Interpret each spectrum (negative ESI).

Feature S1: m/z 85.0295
41.003 (11, C2HO- (C2H4O lost)), 57.035 (9, C3H5O- (CO lost)), 59.014 (5, C2H3O2- (C2H2 lost)), 66.014 (3), 76.918 (3), 76.921 (3), 85.030 (100, precursor)
Interpretation: Likely formula C4H6O2 ([M-H]-, ion C4H5O2-). Confidence 0.95. Retention time: 706 s. Energy setting: 77.
Possible structures for C4H6O2 [M-H]- (probability): Methacrylic acid, C=C(C)C(=O)O, p=0.15; But-3-enoic acid, C=CCC(=O)O, p=0.08; buta-1,3-diene-2,3-diol, C=C(O)C(=C)O, p=0.08; Vinyl acetate, C=COC(C)=O, p=0.04; not listed, p=0.65

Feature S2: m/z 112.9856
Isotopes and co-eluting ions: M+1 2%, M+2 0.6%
40.019 (4), 68.996 (100, CF3- (CO2 lost)), 112.986 (16, precursor)
Interpretation: Composition C2F3O2-; not identified further. Class: Carboxylic acids and derivatives. May be an in-source fragment. Confidence 1.00. Retention time: 707 s. Energy setting: 77.

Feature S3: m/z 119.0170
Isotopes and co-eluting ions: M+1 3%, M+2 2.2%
59.967 (4), 60.975 (10, CHOS- (C3H6O lost)), 61.988 (2), 75.962 (4), 76.970 (46, CHO2S- (C3H6 lost)), 94.981 (9), 101.007 (4, C4H5OS- (H2O lost)), 101.924 (2), 117.002 (2), 119.017 (100, precursor)
Interpretation: Tentative composition C4H7O2S-. Confidence 0.51. Retention time: 711 s. Energy setting: 77.

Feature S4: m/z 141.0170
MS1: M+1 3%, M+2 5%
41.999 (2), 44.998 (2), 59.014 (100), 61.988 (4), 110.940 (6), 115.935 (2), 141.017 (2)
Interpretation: Unassigned. Retention time: 706 s. Energy setting: 77.

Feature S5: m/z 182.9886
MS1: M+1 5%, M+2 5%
61.988 (10), 68.996 (64, CF3- (C2HF3O2 lost)), 112.986 (100, C2F3O2- (CHF3 lost)), 150.024 (3), 150.919 (3), 169.076 (3)
Interpretation: Composition C3HF6O2-; not identified further. Class: Organooxygen compounds. Confidence 0.99. Retention time: 712 s. Energy setting: 77.

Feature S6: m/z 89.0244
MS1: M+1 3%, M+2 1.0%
41.003 (4, C2HO- (CH4O2 lost)), 43.019 (18, C2H3O- (CH2O2 lost)), 46.048 (1), 52.986 (1), 59.014 (3, C2H3O2- (CH2O lost)), 71.014 (2, C3H3O2- (H2O lost)), 87.009 (1), 89.024 (100, precursor)
Interpretation: Composition C3H5O3-; not identified further. Confidence 1.00. Retention time: 709 s. Energy setting: 77.

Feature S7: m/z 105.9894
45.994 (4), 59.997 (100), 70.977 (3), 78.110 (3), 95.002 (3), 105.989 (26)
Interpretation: No confident match or formula. Retention time: 707 s. Energy setting: 77.

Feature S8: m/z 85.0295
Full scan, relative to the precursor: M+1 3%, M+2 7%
41.003 (9, C2HO- (C2H4O lost)), 43.019 (4, C2H3O- (C2H2O lost)), 45.993 (4), 57.035 (10, C3H5O- (CO lost)), 59.014 (6, C2H3O2- (C2H2 lost)), 61.996 (3), 65.906 (4), 85.030 (100, precursor)
Interpretation: Likely formula C4H6O2 ([M-H]-, ion C4H5O2-). Confidence 0.94. Retention time: 711 s. Energy setting: 77.
Possible structures for C4H6O2 [M-H]- (probability): CC(=O)C(C)=O, p=0.30; Methacrylic acid, C=C(C)C(=O)O, p=0.21; Vinyl acetate, C=COC(C)=O, p=0.10; But-3-enoic acid, C=CCC(=O)O, p=0.04; 4-hydroxybut-3-en-2-one, CC(=O)C=CO, p=0.04; not listed, p=0.31

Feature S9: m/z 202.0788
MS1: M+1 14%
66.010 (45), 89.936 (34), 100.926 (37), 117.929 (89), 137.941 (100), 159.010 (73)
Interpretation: No annotation. Retention time: 709 s. Energy setting: 77.

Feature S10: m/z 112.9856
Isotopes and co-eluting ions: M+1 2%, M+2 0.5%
40.019 (4), 41.999 (1), 68.996 (100, CF3- (CO2 lost)), 112.986 (18, precursor)
Interpretation: Composition C2F3O2-; not identified further. May be an in-source fragment. Confidence 1.00. Retention time: 712 s. Energy setting: 77.

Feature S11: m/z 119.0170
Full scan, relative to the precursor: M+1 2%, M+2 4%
59.967 (4), 60.975 (11, CHOS- (C3H6O lost)), 61.988 (1), 75.962 (5), 76.970 (50, CHO2S- (C3H6 lost)), 94.981 (9), 101.006 (4, C4H5OS- (H2O lost)), 101.924 (1), 117.002 (2), 119.017 (100, precursor)
Interpretation: Tentative composition C4H7O2S-. Confidence 0.51. Retention time: 706 s. Energy setting: 77.

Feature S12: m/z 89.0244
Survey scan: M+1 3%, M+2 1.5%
41.003 (4, C2HO- (CH4O2 lost)), 43.019 (18, C2H3O- (CH2O2 lost)), 59.014 (3, C2H3O2- (CH2O lost)), 61.926 (1), 71.014 (2, C3H3O2- (H2O lost)), 89.024 (100, precursor)
Interpretation: Composition C3H5O3-; not identified further. Confidence 1.00. Retention time: 714 s. Energy setting: 77.

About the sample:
Organism: Mus musculus
Instrument: Thermo orbitrap exploris 240
Treatment: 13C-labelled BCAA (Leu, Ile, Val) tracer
Genotype: MBC knockout
Material: differentiated brown adipocytes
Time: 2 h
Sample: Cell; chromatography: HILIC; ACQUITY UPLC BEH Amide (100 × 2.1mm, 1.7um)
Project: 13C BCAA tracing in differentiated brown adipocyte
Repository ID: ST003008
